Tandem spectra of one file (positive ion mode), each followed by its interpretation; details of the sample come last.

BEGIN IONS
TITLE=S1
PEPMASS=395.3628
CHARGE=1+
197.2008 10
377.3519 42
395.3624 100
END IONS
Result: Composition C24H47N2O2+; not identified further. Confidence 0.99. tR 546 s.
Assigned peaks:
- 197.2008 C12H25N2+
- 377.3519 C24H45N2O+ (H2O lost)
- 395.3624 precursor

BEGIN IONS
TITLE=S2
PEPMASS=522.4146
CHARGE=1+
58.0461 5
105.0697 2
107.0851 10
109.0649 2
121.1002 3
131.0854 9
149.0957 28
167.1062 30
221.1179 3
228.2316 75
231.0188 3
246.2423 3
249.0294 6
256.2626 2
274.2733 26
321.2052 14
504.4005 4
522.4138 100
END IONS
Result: Ion formula probably C31H56NO5+. Confidence 0.80. tR 547 s.
Assigned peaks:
- 107.0851 C8H11+
- 131.0854 C10H11+
- 149.0957 C10H13O+
- 167.1062 C10H15O2+
- 228.2316 C14H30NO+
- 246.2423 C14H32NO2+
- 274.2733 C16H36NO2+
- 321.2052 C19H29O4+
- 522.4138 precursor

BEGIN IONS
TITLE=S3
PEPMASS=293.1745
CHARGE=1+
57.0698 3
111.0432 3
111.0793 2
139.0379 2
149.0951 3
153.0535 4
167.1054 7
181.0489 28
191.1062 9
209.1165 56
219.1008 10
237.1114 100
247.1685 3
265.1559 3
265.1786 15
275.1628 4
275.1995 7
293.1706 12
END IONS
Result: Likely formula C17H24O4 ([M+H]+, ion C17H25O4+). Confidence 0.81. tR 548 s.
Assigned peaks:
- 153.0535 C8H9O3+
- 167.1054 C10H15O2+
- 181.0489 C9H9O4+
- 191.1062 C12H15O2+
- 209.1165 C12H17O3+ (C5H8O lost)
- 219.1008 C13H15O3+ (C4H10O lost)
- 237.1114 C13H17O4+ (C4H8 lost)
- 265.1786 C16H25O3+ (CO lost)
- 293.1706 precursor

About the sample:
Acquired on: Q Exactive
Run type: blank
Study: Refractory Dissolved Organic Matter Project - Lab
Tags: dissolved organic matter
Repository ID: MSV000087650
